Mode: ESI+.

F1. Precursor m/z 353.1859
large (> 15 %): [93.070 [C7H9+]	146.060 [C9H8NO+]	160.076 [C10H10NO+]	171.092 [C11H11N2+]	189.102 [C11H13N2O+]	321.160 [C20H21N2O2+ (loss of CH4O)]	335.175 [C21H23N2O2+ (loss of H2O)]	353.186 [precursor]]
small (≤ 15 %): [108.081 [C7H10N+]	119.086 [C9H11+]	130.065 [C9H8N+]	144.081 [C10H10N+]	146.072	147.081 [C10H11O+]	158.060 [C10H8NO+]	168.081 [C12H10N+]	186.055 [C11H8NO2+]	186.091 [C12H12NO+]	190.123 [C12H16NO+]	214.086 [C13H12NO2+]	218.081 [C12H12NO3+]	218.117 [C13H16NO2+]]
-> Likely formula C21H24N2O3 ([M+H]+, ion C21H25N2O3+). (p = 0.94). RT 164 s.
Ranked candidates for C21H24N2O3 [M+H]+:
  CCC1=CC2CN3CCC4(O)C(=Nc5ccccc54)C(C(=O)OC)(C2)C13 (0.11)
  CCC1=CC2CN3CCc4c([nH]c5ccc(O)cc45)C(C(=O)OC)(C2)C13 (0.05)
  1,2-didehydro-3-hydroxy-2,3-dihydrotabersonine, CCC12C=CCN3CCC4(C(=Nc5ccccc54)C(O)(C(=O)OC)C1)C32 (0.03)
  something else (0.81)

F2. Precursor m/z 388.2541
large (> 15 %): [89.060 [C4H9O2+ (*CCOCCO)]	133.086 [C6H13O3+ (*CCOCCOCCO)]]
small (≤ 15 %): [177.112 [C8H17O4+ (*CCOCCOCCOCCO)]	303.320	319.265]
-> Octaethylene glycol, OCCOCCOCCOCCOCCOCCOCCOCCO; C16H34O9, [M+NH4]+. No standard was run. Likely class: Organooxygen compounds. (p = 0.91). RT 164 s.
Ranked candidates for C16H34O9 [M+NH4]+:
  Octaethylene glycol, OCCOCCOCCOCCOCCOCCOCCOCCO (0.91)
  something else (0.09)

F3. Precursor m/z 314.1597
large (> 15 %): [168.066 [C8H10NO3+]	186.076 [C8H12NO4+]]
small (≤ 15 %): [67.055 [C5H7+]	91.055	93.070 [C7H9+]	96.081 [C6H10N+]	111.081 [C7H11O+]	122.060 [C7H8NO+]	124.076 [C7H10NO+]	140.071 [C7H10NO2+]	150.056 [C8H8NO2+]	219.044	232.133	278.139 [C15H20NO4+ (loss of 2 H2O)]	296.150	314.160 [precursor]]
-> Likely formula C15H23NO6 ([M+H]+, ion C15H24NO6+). (p = 0.98). RT 164 s.
Ranked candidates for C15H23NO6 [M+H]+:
  CC1(O)C(CCO)C(=O)NC1(C(=O)O)C(O)C1C=CCCC1 (0.44)
  something else (0.56)

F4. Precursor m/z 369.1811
large (> 15 %): [160.076 [C10H10NO+]	369.181 [precursor]]
small (≤ 15 %): [83.050 [C5H7O+]	120.045 [C7H6NO+]	158.060 [C10H8NO+]	186.091 [C12H12NO+]	187.087 [C11H11N2O+]	192.102 [C11H14NO2+]	194.117 [C11H16NO2+]	212.128 [C11H18NO3+]	270.112 [C16H16NO3+ (loss of C5H9NO)]	274.123 [C19H16NO+ (loss of C2H9NO3)]	291.148	292.133 [C19H18NO2+ (loss of C2H7NO2)]	302.119 [C20H16NO2+ (loss of CH9NO2)]	309.160 [C19H21N2O2+ (loss of C2H4O2)]	319.144 [C20H19N2O2+ (loss of CH6O2)]	334.143	337.155 [C20H21N2O3+ (loss of CH4O)]	351.169	352.154 [C21H22NO4+ (loss of NH3)]	367.165]
-> Likely formula C21H24N2O4 ([M+H]+, ion C21H25N2O4+). (p = 0.96). RT 169 s.
Ranked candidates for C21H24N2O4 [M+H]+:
  COC(=O)C1C(O)CCC2CN3Cc4c([nH]c5ccccc5c4=O)C3CC21 (0.35)
  COC(=O)C1=COC(C)C2CN3CCC4(Nc5ccccc5C4=O)C3CC12 (0.04)
  something else (0.61)

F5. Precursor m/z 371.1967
large (> 15 %): [89.060	120.045 [C7H6NO+]	160.076 [C10H10NO+]	212.127 [C11H18NO3+]	371.196 [precursor]]
small (≤ 15 %): [73.047	76.020	91.058	124.001	132.080 [C9H10N+]	133.086	224.129 [C12H18NO3+]	226.144 [C12H20NO3+]	252.161	285.010	303.340]
-> Likely formula C21H26N2O4 ([M+H]+, ion C21H27N2O4+). (p = 0.98). RT 176 s.
Ranked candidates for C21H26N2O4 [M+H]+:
  COC(=O)C1C(O)CCC2CN3CCC4(O)C(=Nc5ccccc54)C3CC21 (0.17)
  COC(=O)C1C(O)CCC2CN3CCC4(Nc5ccccc5C4=O)C3CC21 (0.11)
  CCC1CN2CCC3(O)C(=Nc4ccccc43)C2CC1C(=COC)C(=O)O (0.06)
  COC(=O)C1C(O)CCC2CN3CCc4c(n(O)c5ccccc45)C3CC21 (0.03)
  something else (0.63)

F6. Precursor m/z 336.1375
large (> 15 %): [70.066 [C4H8N+]	106.065 [C7H8N+]]
small (≤ 15 %): [87.027 [C4H7S+]	91.055 [C7H7+]	104.053	109.076	114.037	137.071 [C7H9N2O+]	169.097 [C8H13N2O2+]	171.059 [C7H11N2OS+]	173.071 [C10H9N2O+]	186.058 [C8H12NO2S+]	187.054	201.067	203.085 [C8H15N2O2S+]	205.097	225.103	233.092	285.124 [C16H17N2O3+ (loss of H5NS)]	287.085 [C15H15N2O2S+ (loss of CH7NO)]	302.150 [C16H20N3O3+ (loss of H2S)]	319.111 [C16H19N2O3S+ (loss of NH3)]]
-> Likely formula C16H21N3O3S ([M+H]+, ion C16H22N3O3S+). (p = 0.91). RT 178 s.

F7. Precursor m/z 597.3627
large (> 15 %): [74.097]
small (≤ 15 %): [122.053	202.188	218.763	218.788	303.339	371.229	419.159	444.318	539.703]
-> Not annotated. RT 178 s.

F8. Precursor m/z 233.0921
large (> 15 %): [91.055 [C7H7+]	118.065 [C8H8N+]	145.076 [C9H9N2+ (loss of C3H4O3)]	173.071 [C10H9N2O+ (loss of C2H4O2)]	219.077 [C11H11N2O3+ (loss of CH2)]	233.092 [precursor]]
small (≤ 15 %): [55.037	66.042	130.065 [C9H8N+]	141.042	146.060 [C9H8NO+ (loss of C3H5NO2)]	150.956	156.044 [C10H6NO+ (loss of C2H7NO2)]	166.945	188.070 [C11H10NO2+ (loss of CH3NO)]	194.942	201.066 [C11H9N2O2+ (loss of CH4O)]	205.098	209.959	212.951	216.066 [C12H10NO3+ (loss of NH3)]]
-> The ion is C12H13N2O3+. (p = 0.99). RT 180 s.

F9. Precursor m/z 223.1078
large (> 15 %): [106.065 [C7H8N+]	118.065 [C8H8N+]	178.086 [C10H12NO2+ (loss of CH3NO)]]
small (≤ 15 %): [91.055 [C7H7+]	107.050	146.060 [C9H8NO+ (loss of C2H7NO2)]	206.081 [C11H12NO3+ (loss of NH3)]	207.032	209.012	220.761]
-> Likely formula C11H14N2O3 ([M+H]+, ion C11H15N2O3+). Likely class: Carboxylic acids and derivatives. (p = 0.98). RT 181 s.

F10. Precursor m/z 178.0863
large (> 15 %): [88.022	91.055 [C7H7+ (loss of C3H5NO2)]	118.065 [C8H8N+ (loss of C2H4O2)]	178.086 [precursor]]
small (≤ 15 %): [55.897	56.898	101.971	102.998	116.967	119.049 [C8H7O+ (loss of C2H5NO)]	130.982	131.982	153.997	154.999]
-> The ion is C10H12NO2+. May be an in-source fragment. (p = 0.98). RT 181 s.

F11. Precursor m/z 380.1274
large (> 15 %): [106.066 [C7H8N+]	114.055 [C5H8NO2+]	178.086 [C10H12NO2+]]
small (≤ 15 %): [68.050 [C4H6N+]	70.066 [C4H8N+]	79.055	91.055	116.053	118.065	132.011	134.060 [C8H8NO+]	151.087	154.032 [C7H8NOS+]	158.027 [C6H8NO2S+]	186.059	198.022 [C8H8NO3S+]	206.081 [C11H12NO3+]	216.066	218.027	222.059	230.048	331.074]
-> Likely formula C17H21N3O5S ([M+H]+, ion C17H22N3O5S+). (p = 0.97). RT 182 s.
Ranked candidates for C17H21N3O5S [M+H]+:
  COC(=O)C(NC(=O)C(N)c1ccccc1)C1NC(C(=O)O)=C(C)CS1 (in silico) (0.07)
  COC1(NC(=O)C(N)c2ccccc2)C(=O)N2C(C(=O)O)C(C)(C)SC21 (0.06)
  something else (0.87)

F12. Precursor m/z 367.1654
large (> 15 %): [182.097 [C13H12N+]	210.091 [C14H12NO+]	252.102 [C16H14NO2+]	265.133 [C17H17N2O+]	270.113 [C16H16NO3+ (loss of C5H7NO)]	367.165 [precursor]]
small (≤ 15 %): [148.076 [C9H10NO+]	160.076 [C10H10NO+]	162.091	167.073	168.081 [C12H10N+]	180.081 [C13H10N+]	192.081 [C14H10N+]	193.088	208.098 [C11H14NO3+]	220.076 [C15H10NO+]	222.091 [C15H12NO+]	264.101	282.112 [C17H16NO3+ (loss of C4H7NO)]	289.134 [C19H17N2O+ (loss of C2H6O3)]	307.145 [C19H19N2O2+ (loss of C2H4O2)]	349.155 [C21H21N2O3+ (loss of H2O)]]
-> The ion is C21H23N2O4+. (p = 1.00). RT 185 s.

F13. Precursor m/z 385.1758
large (> 15 %): [182.096 [C13H12N+]	210.092 [C14H12NO+]	252.102 [C16H14NO2+]	270.112 [C16H16NO3+]	308.152 [C19H20N2O2+•]	367.165 [C21H23N2O4+ (loss of H2O)]	385.175 [precursor]]
small (≤ 15 %): [100.076 [C5H10NO+]	144.081 [C10H10N+]	168.080 [C12H10N+]	180.080 [C13H10N+]	184.099	192.080 [C14H10N+]	218.073 [C16H10O+•]	221.107 [C15H13N2+]	237.102 [C15H13N2O+]	240.103 [C15H14NO2+]	241.134 [C15H17N2O+]	297.122	307.144 [C19H19N2O2+ (loss of C2H6O3)]	325.154 [C19H21N2O3+ (loss of C2H4O2)]	349.153]
-> Likely formula C21H24N2O5 ([M+H]+, ion C21H25N2O5+). (p = 0.98). RT 186 s.

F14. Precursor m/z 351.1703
large (> 15 %): [168.081 [C12H10N+]	196.076 [C13H10NO+]	228.102 [C14H14NO2+]]
small (≤ 15 %): [59.082	195.172	208.891	214.087 [C13H12NO2+]	351.171 [precursor]]
-> Likely formula C21H22N2O3 ([M+H]+, ion C21H23N2O3+). (p = 0.91). RT 187 s.

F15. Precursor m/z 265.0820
large (> 15 %): [136.039 [C7H6NO2+]	164.034 [C8H6NO3+]	191.081 [C10H11N2O2+ (loss of C2H2O3)]	237.087 [C11H13N2O4+ (loss of CO)]]
small (≤ 15 %): [57.070 [C4H9+]	100.885	125.834	154.049	182.044	195.117	209.095	209.131	216.013	219.116	237.127	261.026	265.081 [precursor]]
-> The ion is C12H13N2O5+. (p = 0.99). RT 195 s.
Ranked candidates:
  CC1OC(=O)C1NC(=O)c1cccc(NC=O)c1O as [M+H]+ (in silico) (0.07)
  Streptomyceamide B, CC1OC(=O)c2cccc(NC=O)c2OC(=O)C1N as [M+H]+ (0.07)
  N-(3-formamido-2-hydroxybenzoyl)-l-threonine, CC(O)C(NC(=O)c1cccc(NC=O)c1O)C(=O)O as [M+H-H2O]+ (0.06)
  CC1OC(c2cccc(NC=O)c2O)=NC1C(=O)O as [M+H]+ (in silico) (0.06)
  something else (0.74)

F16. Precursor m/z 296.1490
large (> 15 %): [81.070 [C6H9+]	93.070 [C7H9+]	96.081 [C6H10N+]	111.044 [C6H7O2+]	124.076 [C7H10NO+]	168.065 [C8H10NO3+]	170.081 [C8H12NO3+]	186.076 [C8H12NO4+]	296.149 [precursor]]
small (≤ 15 %): [67.055 [C5H7+]	85.065	91.055	111.081 [C7H11O+]	122.060 [C7H8NO+]	140.071 [C7H10NO2+]	142.086 [C7H12NO2+]	148.076 [C9H10NO+]	150.055 [C8H8NO2+]	232.133 [C14H18NO2+ (loss of CH2O2 + H2O)]	250.144 [C14H20NO3+ (loss of CH2O2)]	260.128 [C15H18NO3+ (loss of 2 H2O)]	278.139 [C15H20NO4+ (loss of H2O)]]
-> The ion is C15H22NO5+. Likely class: Carboxylic acids and derivatives. (p = 1.00). RT 198 s.

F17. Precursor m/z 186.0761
large (> 15 %): [96.081 [C6H10N+ (loss of C2H2O4)]	122.060 [C7H8NO+ (loss of CH2O2 + H2O)]	124.076 [C7H10NO+ (loss of CH2O3)]	168.065 [C8H10NO3+ (loss of H2O)]	186.076 [precursor]]
small (≤ 15 %): [79.055	94.066 [C6H8N+ (loss of C2H4O4)]	140.071 [C7H10NO2+ (loss of CH2O2)]	150.055 [C8H8NO2+ (loss of 2 H2O)]]
-> The ion is C8H12NO4+. (p = 1.00). RT 198 s.

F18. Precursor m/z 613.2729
large (> 15 %): [74.097 [C4H12N+]	208.059 [C8H11NNaO4+]	274.142 [C14H21NNaO3+]	318.131 [C15H21NNaO5+]]
small (≤ 15 %): [80.012	89.060 [C4H9O2+]	133.086 [C6H13O3+]	193.037	203.156	275.128	305.133	318.088	318.162	336.140	359.158 [C17H24N2NaO5+]	415.249 [C25H35O5+]	460.312]
-> The ion is C30H42N2NaO10+. Another ion of the same compound would help confirm this. (p = 0.96). RT 198 s.

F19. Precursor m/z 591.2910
large (> 15 %): [168.066 [C8H10NO3+]	186.076 [C8H12NO4+]	296.149 [C15H22NO5+]]
small (≤ 15 %): [81.070 [C6H9+]	93.070 [C7H9+]	96.081	111.044 [C6H7O2+]	111.081	122.060	124.076 [C7H10NO+]	140.070 [C7H10NO2+]	142.086 [C7H12NO2+]	170.081 [C8H12NO3+]	232.133 [C14H18NO2+]	250.144 [C14H20NO3+]	260.128	278.138 [C15H20NO4+]	303.335]
-> The ion is C30H43N2O10+. Likely class: Carboxylic acids and derivatives. (p = 0.98). RT 199 s.

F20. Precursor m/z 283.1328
large (> 15 %): [195.117 [C15H15+ (loss of C3H4O3)]	209.096 [C15H13O+ (loss of C3H6O2)]	209.132 [C16H17+ (loss of C2H2O3)]	237.128 [C17H17O+ (loss of CH2O2)]	265.123 [C18H17O2+ (loss of H2O)]	268.977	283.133 [precursor]]
small (≤ 15 %): [89.060	136.039	155.086 [C12H11+]	164.034	179.086 [C14H11+]	180.094	181.101 [C14H13+]	193.101 [C15H13+ (loss of C3H6O3)]	206.109	219.117 [C17H15+ (loss of CH2O2 + H2O)]	221.132 [C17H17+ (loss of CH2O3)]	222.103	223.112 [C16H15O+ (loss of C2H4O2)]	237.091 [C16H13O2+ (loss of C2H6O)]	255.101]
-> The ion is C18H19O3+. (p = 1.00). RT 199 s.

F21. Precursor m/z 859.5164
large (> 15 %): [83.050 [C5H7O+]	88.076 [C4H10NO+]	98.097 [C6H12N+]	101.060 [C5H9O2+]	142.123 [C8H16NO+]	174.113 [C8H16NO3+]]
small (≤ 15 %): [97.065 [C6H9O+]	100.118	101.038	101.083	116.071 [C5H10NO2+]	127.075 [C7H11O2+]	145.086 [C7H13O3+]	156.102 [C8H14NO2+]	188.975	239.027	602.661	848.647]
-> Likely formula C43H74N2O15 ([M+H]+, ion C43H75N2O15+). (p = 0.99). RT 201 s.
Ranked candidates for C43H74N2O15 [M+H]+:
  COC1C(O)CC(=O)OC(C)C(O)C=CC=CC(OC2CCC(N(C)C)C(C)O2)C(C)CC(CC=O)C1OC1OC(C)C(OC2CC(C)(O)C(O)C(C)O2)C(N(C)C)C1O (in silico) (0.07)
  COC1C(O)CC(=O)OC(C)CC=CC=CC(OC2CCC(N(C)C)C(C)O2)C(C)CC(CC(=O)O)C1OC1OC(C)C(OC2CC(C)(O)C(O)C(C)O2)C(N(C)C)C1O (in silico) (0.05)
  COC1C(O)CC(=O)OC(C)CC=CC2OC2C(OC2CCC(N(C)C)C(C)O2)C(C)CC(CC=O)C1OC1OC(C)C(OC2CC(C)(O)C(O)C(C)O2)C(N(C)C)C1O (in silico) (0.03)
  something else (0.85)

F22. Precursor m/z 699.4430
large (> 15 %): [88.076 [C4H10NO+]	98.097 [C6H12N+]	116.071 [C5H10NO2+]	142.123 [C8H16NO+ (*C1CCC(N(C)C)C(C)O1)]	174.113 [C8H16NO3+ (*C1OC(C)C(O)C(N(C)C)C1O)]]
small (≤ 15 %): [58.066	84.081 [C5H10N+]	87.045	100.076 [C5H10NO+]	101.084	114.092 [C6H12NO+]	115.099	132.102 [C6H14NO2+]	156.102 [C8H14NO2+]	276.762	465.886]
-> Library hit: COC1C(O)CC(=O)OC(C)CC=CC=CC(OC2CCC(N(C)C)C(C)O2)C(C)CC(CC=O)C1OC1OC(C)C(O)C(N(C)C)C1O; C36H62N2O11; [M+H]+. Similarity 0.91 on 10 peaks. RT 209 s.

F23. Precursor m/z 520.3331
large (> 15 %): [89.060 [C4H9O2+ (*CCOCCO)]	133.086 [C6H13O3+ (*CCOCCOCCO)]]
small (≤ 15 %): [87.044 [C4H7O2+]	107.071	177.113 [C8H17O4+ (*CCOCCOCCOCCO)]	217.094	303.317]
-> Putatively undecaethylene glycol (C22H46O12, [M+NH4]+): OCCOCCOCCOCCOCCOCCOCCOCCOCCOCCOCCO Isomers are not excluded. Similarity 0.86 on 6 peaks. RT 213 s.

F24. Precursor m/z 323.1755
large (> 15 %): [79.055 [C6H7+]	144.081 [C10H10N+]	323.175 [precursor]]
small (≤ 15 %): [107.086 [C8H11+]	151.075 [C9H11O2+]	173.108 [C11H13N2+]	219.105	248.143]
-> The ion is C20H23N2O2+. (p = 1.00). RT 215 s.

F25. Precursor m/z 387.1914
large (> 15 %): [144.081 [C10H10N+]	225.139 [C15H17N2+]	309.160 [C19H21N2O2+ (loss of C2H6O3)]	369.181 [C21H25N2O4+ (loss of H2O)]]
small (≤ 15 %): [122.096	138.091 [C8H12NO+]	156.080	160.075	168.080	171.092	210.091	210.114	216.746	224.128	270.113	291.149	340.142	341.186	351.170	387.191 [precursor]]
-> Likely formula C21H26N2O5 ([M+H]+, ion C21H27N2O5+). (p = 0.96). RT 217 s.

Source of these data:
Acquired on: Q Exactive HF
Preparation in this study: Natural product standards at 5 ug/mL; DDA LC-MS/MS on Q Exactive HF with stepped normalized collision energy 20-30-40.
Method: DDA, stepped NCE 20-30-40, Q Exactive HF
Material: natural product standards
Dose: 5 ug/mL
Run type: standard
Project: CMFI Mass Spec Seminar Test Data
